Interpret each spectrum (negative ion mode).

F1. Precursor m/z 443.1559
59.0138/1.00 (C2H3O2-)
119.0503/0.17 (C8H7O-)
179.0714/0.16 (C10H11O3-)
163.0402/0.14 (C9H7O3-)
145.0296/0.10 (C9H5O2-)
443.1568/0.07 (C20H27O11- precursor)
146.0375/0.06
181.0509/0.06 (C9H9O4-)
137.0248/0.05 (C7H5O3-)
164.0484/0.04
99.0090/0.04 (C4H3O3-)
297.0838/0.04
93.0345/0.04
71.0140/0.03
161.0609/0.02
101.0247/0.02
117.0352/0.02
Assignment: Ion C20H27O11-, likely [M-H]- of C20H28O11; structure open. Estimated probability 0.82. CE 27.5.

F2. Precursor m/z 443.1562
147.0452/1.00 (C9H7O2-)
161.0607/0.47 (C10H9O2-)
59.0138/0.36 (C2H3O2-)
71.0138/0.19 (C3H3O2-)
189.0558/0.18 (C11H9O3-)
101.0244/0.10 (C4H5O3-)
295.1033/0.09 (C11H19O9- (loss of C9H8O2))
113.0244/0.07 (C5H5O3-)
131.0503/0.07 (C9H7O-)
89.0244/0.06 (C3H5O3-)
151.0614/0.06 (C5H11O5-)
135.0452/0.06 (C8H7O2-)
85.0295/0.05 (C4H5O2-)
221.1177/0.05
73.0294/0.05 (C3H5O2-)
133.0505/0.05 (C5H9O4-)
148.0488/0.05
109.0296/0.04
175.0613/0.04
162.0639/0.04
119.0351/0.04
138.0194/0.03
153.0192/0.03
115.0555/0.03
133.0659/0.03
61.9882/0.03
145.0659/0.03
161.0971/0.02
108.0217/0.02
72.9932/0.02
83.0139/0.02
Assignment: Ion C20H27O11-, likely [M-H]- of C20H28O11; structure open. Estimated probability 0.98. CE 27.5.
Structure candidates for C20H28O11 [M-H]-, most likely first: O=C(C=Cc1ccccc1)OCC1OC(OCC(O)C(O)C(O)CO)C(O)C(O)C1O (in silico), p=18% | other, p=82%

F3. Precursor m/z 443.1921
59.0138/1.00 (C2H3O2-)
139.0766/0.33 (C8H11O2-)
137.0244/0.30 (C7H5O3-)
71.0138/0.29 (C3H3O2-)
168.0791/0.19 (C9H12O3-•)
93.0346/0.18 (C6H5O-)
101.0245/0.16 (C4H5O3-)
191.1075/0.16 (C12H15O2-)
113.0245/0.13 (C5H5O3-)
73.0294/0.13 (C3H5O2-)
239.1292/0.13 (C13H19O4-)
161.0457/0.12 (C6H9O5-)
383.1712/0.12 (C19H27O8- (loss of C2H4O2))
221.1182/0.11 (C13H17O3-)
85.0296/0.10 (C4H5O2-)
89.0245/0.10 (C3H5O3-)
151.0765/0.09 (C9H11O2-)
57.0345/0.08 (C3H5O-)
119.0501/0.07 (C8H7O-)
203.1078/0.07 (C13H15O2-)
163.0402/0.07 (C9H7O3-)
124.0530/0.06
99.0454/0.05 (C5H7O2-)
135.0453/0.05 (C8H7O2-)
109.0298/0.05 (C6H5O2-)
153.0193/0.04 (C7H5O4-)
133.0660/0.04 (C9H9O-)
125.0246/0.04 (C6H5O3-)
61.9884/0.04
83.0137/0.04
150.0686/0.04
137.0609/0.04
119.0352/0.03
161.0250/0.03
72.9933/0.03
99.0089/0.03
Assignment: The ion is C21H31O10-. Estimated probability 1.00. CE 27.5.

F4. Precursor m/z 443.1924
111.0088/1.00 (C5H3O3-)
137.0245/0.91 (C7H5O3-)
159.0299/0.76 (C6H7O5-)
59.0138/0.52 (C2H3O2-)
93.0346/0.47 (C6H5O-)
145.0295/0.39 (C9H5O2-)
73.0295/0.28 (C3H5O2-)
71.0138/0.24 (C3H3O2-)
101.0245/0.24 (C4H5O3-)
129.0193/0.22 (C5H5O4-)
87.0088/0.16 (C3H3O3-)
141.0198/0.16 (C6H5O4-)
163.0404/0.15 (C9H7O3-)
113.0246/0.13 (C5H5O3-)
75.0087/0.12 (C2H3O3-)
108.0217/0.11 (C6H4O2-•)
152.0118/0.11 (C7H4O4-•)
99.0087/0.10 (C4H3O3-)
223.1341/0.10 (C13H19O3-)
117.0344/0.10 (C8H5O-)
153.0190/0.09 (C7H5O4-)
83.0138/0.08 (C4H3O2-)
109.0295/0.08 (C6H5O2-)
57.0344/0.08 (C3H5O-)
85.0295/0.08 (C4H5O2-)
135.0450/0.07 (C8H7O2-)
175.0399/0.07 (C10H7O3-)
335.1486/0.07
125.0245/0.07 (C6H5O3-)
72.9930/0.06 (C2HO3-)
61.9884/0.06
119.0503/0.06 (C8H7O-)
89.0243/0.05 (C3H5O3-)
55.0187/0.05 (C3H3O-)
112.0120/0.05
161.0973/0.05 (C11H13O-)
Assignment: The ion is C21H31O10-. Estimated probability 0.99. CE 27.5.

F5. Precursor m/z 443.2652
59.0138/1.00 (C2H3O2-)
309.2070/0.21 (C18H29O4- (loss of C5H10O4))
91.0399/0.06 (C3H7O3-)
61.9883/0.05
161.0241/0.05 (C9H5O3-)
291.1957/0.05
310.2100/0.03
Assignment: The ion is C23H39O8-. Estimated probability 0.95. CE 27.5.

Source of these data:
Species named by the depositors: Perilla frutescens
MS platform: Q Exactive
Study: Reference metabolome of Perilla frutescens, several tissues, redundant spectra removed
